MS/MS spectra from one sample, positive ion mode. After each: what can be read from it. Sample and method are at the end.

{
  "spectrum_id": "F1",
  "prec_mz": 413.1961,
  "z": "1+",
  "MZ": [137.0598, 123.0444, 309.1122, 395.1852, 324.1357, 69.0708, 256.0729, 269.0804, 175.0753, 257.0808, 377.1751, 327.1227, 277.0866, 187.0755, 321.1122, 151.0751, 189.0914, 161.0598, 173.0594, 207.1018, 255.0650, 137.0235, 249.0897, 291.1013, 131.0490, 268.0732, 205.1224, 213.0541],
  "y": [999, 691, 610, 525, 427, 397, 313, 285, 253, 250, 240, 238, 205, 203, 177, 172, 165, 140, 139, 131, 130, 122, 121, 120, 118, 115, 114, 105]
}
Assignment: Ion formula C24H29O6+; adduct and structure open. Class: Furanoid lignans. Collision energy 27.5.
Annotated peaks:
m/z 69.0708 C5H9+
m/z 123.0444 C7H7O2+
m/z 131.0490 C9H7O+
m/z 137.0235 C7H5O3+
m/z 137.0598 C8H9O2+
m/z 151.0751 C9H11O2+
m/z 161.0598 C10H9O2+
m/z 173.0594 C11H9O2+
m/z 175.0753 C11H11O2+
m/z 187.0755 C12H11O2+
m/z 189.0914 C12H13O2+
m/z 205.1224 C13H17O2+
m/z 207.1018 C12H15O3+
m/z 255.0650 C15H11O4+ loss of C9H18O2
m/z 256.0729 C15H12O4+•
m/z 257.0808 C15H13O4+ loss of C9H16O2
m/z 268.0732 C16H12O4+•
m/z 309.1122 C19H17O4+ loss of C5H12O2
m/z 324.1357 C20H20O4+•
m/z 327.1227 C19H19O5+ loss of C5H10O
m/z 377.1751 C24H25O4+ loss of 2 H2O
m/z 395.1852 C24H27O5+ loss of H2O

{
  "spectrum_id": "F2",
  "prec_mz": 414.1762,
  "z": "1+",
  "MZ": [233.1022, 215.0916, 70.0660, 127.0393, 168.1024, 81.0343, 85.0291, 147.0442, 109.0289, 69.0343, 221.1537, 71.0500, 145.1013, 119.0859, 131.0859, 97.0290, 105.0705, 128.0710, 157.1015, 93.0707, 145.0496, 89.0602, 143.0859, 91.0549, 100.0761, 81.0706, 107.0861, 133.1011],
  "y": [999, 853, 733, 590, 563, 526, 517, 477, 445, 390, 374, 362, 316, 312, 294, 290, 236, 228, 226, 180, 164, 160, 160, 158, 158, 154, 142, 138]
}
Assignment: Ion formula C19H28NO9+; adduct and structure open. Collision energy 27.5.
Annotated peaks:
m/z 69.0343 C4H5O+
m/z 71.0500 C4H7O+
m/z 81.0343 C5H5O+
m/z 81.0706 C6H9+
m/z 85.0291 C4H5O2+
m/z 89.0602 C4H9O2+
m/z 91.0549 C7H7+
m/z 93.0707 C7H9+
m/z 97.0290 C5H5O2+
m/z 105.0705 C8H9+
m/z 107.0861 C8H11+
m/z 109.0289 C6H5O2+
m/z 119.0859 C9H11+
m/z 127.0393 C6H7O3+
m/z 131.0859 C10H11+
m/z 133.1011 C10H13+
m/z 143.0859 C11H11+
m/z 145.0496 C6H9O4+
m/z 145.1013 C11H13+
m/z 147.0442 C9H7O2+
m/z 157.1015 C12H13+
m/z 168.1024 C9H14NO2+
m/z 215.0916 C10H15O5+ loss of C9H13NO4
m/z 221.1537 C14H21O2+ loss of C5H7NO7
m/z 233.1022 C10H17O6+ loss of C9H11NO3

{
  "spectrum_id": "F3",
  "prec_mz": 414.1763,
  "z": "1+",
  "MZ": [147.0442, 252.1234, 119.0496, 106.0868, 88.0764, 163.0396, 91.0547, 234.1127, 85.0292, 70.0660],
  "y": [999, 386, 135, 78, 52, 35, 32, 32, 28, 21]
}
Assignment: C19H28NO9+; most likely C19H27NO9 as [M+H]+. No structure assigned. Collision energy 27.5.
Annotated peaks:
m/z 88.0764 C4H10NO+
m/z 106.0868 C4H12NO2+
m/z 119.0496 C8H7O+
m/z 147.0442 C9H7O2+
m/z 252.1234 C13H18NO4+ loss of C6H10O5

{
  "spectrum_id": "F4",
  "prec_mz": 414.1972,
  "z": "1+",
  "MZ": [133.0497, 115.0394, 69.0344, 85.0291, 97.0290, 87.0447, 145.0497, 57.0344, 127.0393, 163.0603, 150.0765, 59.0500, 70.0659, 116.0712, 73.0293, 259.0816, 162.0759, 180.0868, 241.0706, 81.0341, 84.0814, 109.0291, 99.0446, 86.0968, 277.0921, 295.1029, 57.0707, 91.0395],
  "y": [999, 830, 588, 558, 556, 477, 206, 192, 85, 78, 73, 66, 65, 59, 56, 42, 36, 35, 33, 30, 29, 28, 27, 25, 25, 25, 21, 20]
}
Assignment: C16H32NO11+; most likely C16H28O11 as [M+NH4]+. No structure assigned. Collision energy 27.5.
Annotated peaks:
m/z 57.0344 C3H5O+
m/z 59.0500 C3H7O+
m/z 69.0344 C4H5O+
m/z 73.0293 C3H5O2+
m/z 85.0291 C4H5O2+
m/z 87.0447 C4H7O2+
m/z 97.0290 C5H5O2+
m/z 115.0394 C5H7O3+
m/z 127.0393 C6H7O3+
m/z 133.0497 C5H9O4+
m/z 145.0497 C6H9O4+
m/z 150.0765 C5H12NO4+
m/z 163.0603 C6H11O5+

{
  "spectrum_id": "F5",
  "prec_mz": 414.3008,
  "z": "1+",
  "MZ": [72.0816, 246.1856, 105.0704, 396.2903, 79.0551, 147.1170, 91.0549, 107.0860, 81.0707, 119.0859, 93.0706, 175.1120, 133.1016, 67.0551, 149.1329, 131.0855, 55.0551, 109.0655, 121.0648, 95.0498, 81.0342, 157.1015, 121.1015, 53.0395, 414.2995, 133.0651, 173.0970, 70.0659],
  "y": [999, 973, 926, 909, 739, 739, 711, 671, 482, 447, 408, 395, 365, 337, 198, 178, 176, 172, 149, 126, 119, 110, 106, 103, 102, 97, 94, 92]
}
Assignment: Ion formula C26H40NO3+; adduct and structure open. Collision energy 27.5.
Annotated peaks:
m/z 53.0395 C4H5+
m/z 55.0551 C4H7+
m/z 67.0551 C5H7+
m/z 70.0659 C4H8N+
m/z 72.0816 C4H10N+
m/z 79.0551 C6H7+
m/z 81.0342 C5H5O+
m/z 81.0707 C6H9+
m/z 91.0549 C7H7+
m/z 93.0706 C7H9+
m/z 95.0498 C6H7O+
m/z 105.0704 C8H9+
m/z 107.0860 C8H11+
m/z 109.0655 C7H9O+
m/z 119.0859 C9H11+
m/z 121.0648 C8H9O+
m/z 121.1015 C9H13+
m/z 131.0855 C10H11+
m/z 133.0651 C9H9O+
m/z 133.1016 C10H13+
m/z 147.1170 C11H15+
m/z 149.1329 C11H17+
m/z 157.1015 C12H13+
m/z 173.0970 C12H13O+
m/z 175.1120 C12H15O+
m/z 246.1856 C16H24NO+ loss of C10H16O2
m/z 396.2903 C26H38NO2+ loss of H2O
m/z 414.2995 C26H40NO3+ precursor

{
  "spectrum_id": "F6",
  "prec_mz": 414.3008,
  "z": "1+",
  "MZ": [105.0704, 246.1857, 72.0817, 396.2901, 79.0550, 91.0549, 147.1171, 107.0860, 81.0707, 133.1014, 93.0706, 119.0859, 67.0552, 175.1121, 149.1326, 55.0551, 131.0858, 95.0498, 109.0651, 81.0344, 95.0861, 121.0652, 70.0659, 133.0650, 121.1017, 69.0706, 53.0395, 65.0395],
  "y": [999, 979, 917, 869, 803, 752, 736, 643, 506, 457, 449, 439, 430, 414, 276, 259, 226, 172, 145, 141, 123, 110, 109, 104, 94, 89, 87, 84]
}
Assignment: Ion formula C26H40NO3+; adduct and structure open. Collision energy 27.5.
Annotated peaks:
m/z 53.0395 C4H5+
m/z 55.0551 C4H7+
m/z 65.0395 C5H5+
m/z 67.0552 C5H7+
m/z 69.0706 C5H9+
m/z 70.0659 C4H8N+
m/z 72.0817 C4H10N+
m/z 79.0550 C6H7+
m/z 81.0344 C5H5O+
m/z 81.0707 C6H9+
m/z 91.0549 C7H7+
m/z 93.0706 C7H9+
m/z 95.0498 C6H7O+
m/z 95.0861 C7H11+
m/z 105.0704 C8H9+
m/z 107.0860 C8H11+
m/z 109.0651 C7H9O+
m/z 119.0859 C9H11+
m/z 121.0652 C8H9O+
m/z 121.1017 C9H13+
m/z 131.0858 C10H11+
m/z 133.0650 C9H9O+
m/z 133.1014 C10H13+
m/z 147.1171 C11H15+
m/z 149.1326 C11H17+
m/z 175.1121 C12H15O+
m/z 246.1857 C16H24NO+ loss of C10H16O2
m/z 396.2901 C26H38NO2+ loss of H2O

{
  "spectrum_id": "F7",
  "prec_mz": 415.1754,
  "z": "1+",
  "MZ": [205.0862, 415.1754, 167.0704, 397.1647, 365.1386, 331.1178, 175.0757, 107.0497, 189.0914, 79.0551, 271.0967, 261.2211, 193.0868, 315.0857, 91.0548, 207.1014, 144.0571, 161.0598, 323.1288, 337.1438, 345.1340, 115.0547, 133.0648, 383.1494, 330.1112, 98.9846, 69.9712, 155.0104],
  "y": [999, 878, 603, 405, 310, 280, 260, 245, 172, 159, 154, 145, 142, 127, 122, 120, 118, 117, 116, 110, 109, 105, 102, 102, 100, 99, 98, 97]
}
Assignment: Ion formula C23H27O7+; adduct and structure open. Collision energy 27.5.
Annotated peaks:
m/z 79.0551 C6H7+
m/z 91.0548 C7H7+
m/z 107.0497 C7H7O+
m/z 115.0547 C9H7+
m/z 133.0648 C9H9O+
m/z 144.0571 C10H8O+•
m/z 161.0598 C10H9O2+
m/z 167.0704 C9H11O3+
m/z 175.0757 C11H11O2+
m/z 189.0914 C12H13O2+
m/z 193.0868 C11H13O3+
m/z 205.0862 C12H13O3+
m/z 207.1014 C12H15O3+
m/z 271.0967 C16H15O4+ loss of C7H12O3
m/z 323.1288 C20H19O4+ loss of C3H8O3
m/z 330.1112 C18H18O6+•
m/z 331.1178 C18H19O6+ loss of C5H8O
m/z 337.1438 C21H21O4+ loss of C2H6O3
m/z 345.1340 C19H21O6+ loss of C4H6O
m/z 365.1386 C22H21O5+ loss of CH6O2
m/z 383.1494 C22H23O6+ loss of CH4O
m/z 397.1647 C23H25O6+ loss of H2O
m/z 415.1754 C23H27O7+ precursor

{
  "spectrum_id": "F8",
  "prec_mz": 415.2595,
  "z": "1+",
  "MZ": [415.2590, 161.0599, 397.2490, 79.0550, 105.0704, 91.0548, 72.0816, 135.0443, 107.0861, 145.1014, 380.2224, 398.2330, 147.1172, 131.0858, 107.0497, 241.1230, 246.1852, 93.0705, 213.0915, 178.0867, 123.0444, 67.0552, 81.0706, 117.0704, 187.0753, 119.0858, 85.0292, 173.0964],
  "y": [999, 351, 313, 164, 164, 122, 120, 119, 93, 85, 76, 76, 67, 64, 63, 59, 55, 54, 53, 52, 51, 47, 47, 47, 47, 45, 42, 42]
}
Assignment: Ion formula C24H35N2O4+; adduct and structure open. Collision energy 27.5.
Annotated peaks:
m/z 67.0552 C5H7+
m/z 72.0816 C4H10N+
m/z 79.0550 C6H7+
m/z 81.0706 C6H9+
m/z 85.0292 C4H5O2+
m/z 91.0548 C7H7+
m/z 93.0705 C7H9+
m/z 105.0704 C8H9+
m/z 107.0497 C7H7O+
m/z 107.0861 C8H11+
m/z 117.0704 C9H9+
m/z 119.0858 C9H11+
m/z 123.0444 C7H7O2+
m/z 131.0858 C10H11+
m/z 135.0443 C8H7O2+
m/z 145.1014 C11H13+
m/z 147.1172 C11H15+
m/z 161.0599 C10H9O2+
m/z 173.0964 C12H13O+
m/z 178.0867 C10H12NO2+
m/z 187.0753 C12H11O2+
m/z 213.0915 C14H13O2+
m/z 241.1230 C16H17O2+ loss of C8H18N2O2
m/z 246.1852 C16H24NO+ loss of C8H11NO3
m/z 380.2224 C24H30NO3+ loss of H2O + NH3
m/z 397.2490 C24H33N2O3+ loss of H2O
m/z 398.2330 C24H32NO4+ loss of NH3
m/z 415.2590 C24H35N2O4+ precursor

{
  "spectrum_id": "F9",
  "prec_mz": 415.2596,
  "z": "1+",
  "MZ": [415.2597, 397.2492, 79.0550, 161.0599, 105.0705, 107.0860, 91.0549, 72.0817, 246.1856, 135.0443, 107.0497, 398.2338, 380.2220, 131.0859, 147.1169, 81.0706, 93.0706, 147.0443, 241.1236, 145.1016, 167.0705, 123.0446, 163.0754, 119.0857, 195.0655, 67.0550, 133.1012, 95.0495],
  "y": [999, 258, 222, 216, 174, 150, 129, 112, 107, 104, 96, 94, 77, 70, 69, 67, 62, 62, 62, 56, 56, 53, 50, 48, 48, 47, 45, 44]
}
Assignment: Ion formula C24H35N2O4+; adduct and structure open. Collision energy 27.5.
Annotated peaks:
m/z 67.0550 C5H7+
m/z 72.0817 C4H10N+
m/z 79.0550 C6H7+
m/z 81.0706 C6H9+
m/z 91.0549 C7H7+
m/z 93.0706 C7H9+
m/z 95.0495 C6H7O+
m/z 105.0705 C8H9+
m/z 107.0497 C7H7O+
m/z 107.0860 C8H11+
m/z 119.0857 C9H11+
m/z 123.0446 C7H7O2+
m/z 131.0859 C10H11+
m/z 133.1012 C10H13+
m/z 135.0443 C8H7O2+
m/z 145.1016 C11H13+
m/z 147.0443 C9H7O2+
m/z 147.1169 C11H15+
m/z 161.0599 C10H9O2+
m/z 163.0754 C10H11O2+
m/z 167.0705 C9H11O3+
m/z 195.0655 C10H11O4+
m/z 241.1236 C16H17O2+ loss of C8H18N2O2
m/z 246.1856 C16H24NO+ loss of C8H11NO3
m/z 380.2220 C24H30NO3+ loss of H2O + NH3
m/z 397.2492 C24H33N2O3+ loss of H2O
m/z 398.2338 C24H32NO4+ loss of NH3
m/z 415.2597 C24H35N2O4+ precursor

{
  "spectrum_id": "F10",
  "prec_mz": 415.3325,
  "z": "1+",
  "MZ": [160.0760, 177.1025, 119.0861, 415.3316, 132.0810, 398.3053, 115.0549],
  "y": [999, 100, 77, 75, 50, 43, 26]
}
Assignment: C26H43N2O2+; most likely C26H42N2O2 as [M+H]+. No structure assigned. Collision energy 27.5.
Structure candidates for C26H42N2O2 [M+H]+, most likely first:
C16 0 N-Acyl Serotonin, CCCCCCCCCCCCCCCC(=O)NCCc1c[nH]c2ccc(O)cc12: 0.09
CCCCCCCCCCCCCCCC(=O)NCCN1Cc2ccccc2C1=O (in silico): 0.06
something else: 0.85
Annotated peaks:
m/z 119.0861 C9H11+
m/z 132.0810 C9H10N+
m/z 160.0760 C10H10NO+
m/z 177.1025 C10H13N2O+
m/z 398.3053 C26H40NO2+ loss of NH3
m/z 415.3316 C26H43N2O2+ precursor

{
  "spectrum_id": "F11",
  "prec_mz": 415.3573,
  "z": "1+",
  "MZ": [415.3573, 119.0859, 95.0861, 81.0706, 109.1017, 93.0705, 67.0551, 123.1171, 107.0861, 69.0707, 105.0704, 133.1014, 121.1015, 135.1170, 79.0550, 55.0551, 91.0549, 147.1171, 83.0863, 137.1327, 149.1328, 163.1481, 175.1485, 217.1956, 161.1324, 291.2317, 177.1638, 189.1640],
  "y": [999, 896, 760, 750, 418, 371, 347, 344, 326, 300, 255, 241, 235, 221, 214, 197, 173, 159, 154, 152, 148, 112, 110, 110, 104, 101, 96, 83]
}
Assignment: Ion formula C28H47O2+; adduct and structure open. Collision energy 27.5.
Annotated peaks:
m/z 55.0551 C4H7+
m/z 67.0551 C5H7+
m/z 69.0707 C5H9+
m/z 79.0550 C6H7+
m/z 81.0706 C6H9+
m/z 83.0863 C6H11+
m/z 91.0549 C7H7+
m/z 93.0705 C7H9+
m/z 95.0861 C7H11+
m/z 105.0704 C8H9+
m/z 107.0861 C8H11+
m/z 109.1017 C8H13+
m/z 119.0859 C9H11+
m/z 121.1015 C9H13+
m/z 123.1171 C9H15+
m/z 133.1014 C10H13+
m/z 135.1170 C10H15+
m/z 137.1327 C10H17+
m/z 147.1171 C11H15+
m/z 149.1328 C11H17+
m/z 161.1324 C12H17+
m/z 163.1481 C12H19+
m/z 175.1485 C13H19+
m/z 177.1638 C13H21+
m/z 189.1640 C14H21+
m/z 217.1956 C16H25+ loss of C12H22O2
m/z 291.2317 C19H31O2+ loss of C9H16
m/z 415.3573 C28H47O2+ precursor

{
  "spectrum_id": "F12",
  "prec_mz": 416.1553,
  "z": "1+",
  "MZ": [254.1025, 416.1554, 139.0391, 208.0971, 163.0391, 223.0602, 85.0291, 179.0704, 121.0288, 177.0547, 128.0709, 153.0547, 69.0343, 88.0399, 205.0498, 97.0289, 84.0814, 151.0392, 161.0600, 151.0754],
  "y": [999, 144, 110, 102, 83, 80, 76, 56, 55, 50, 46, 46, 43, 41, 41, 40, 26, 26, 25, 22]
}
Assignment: Ion formula C18H26NO10+; adduct and structure open. Collision energy 27.5.
Annotated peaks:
m/z 69.0343 C4H5O+
m/z 85.0291 C4H5O2+
m/z 88.0399 C3H6NO2+
m/z 97.0289 C5H5O2+
m/z 121.0288 C7H5O2+
m/z 128.0709 C6H10NO2+
m/z 139.0391 C7H7O3+
m/z 153.0547 C8H9O3+
m/z 163.0391 C9H7O3+
m/z 177.0547 C10H9O3+
m/z 179.0704 C10H11O3+
m/z 205.0498 C11H9O4+
m/z 208.0971 C11H14NO3+
m/z 223.0602 C11H11O5+ loss of C7H15NO5
m/z 254.1025 C12H16NO5+ loss of C6H10O5
m/z 416.1554 C18H26NO10+ precursor

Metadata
Organism listed for the study: Zanthoxylum armatum
Instrument: Q Exactive
Data set: Reference metabolome of Zanthoxylum armatum, several tissues, redundant spectra removed
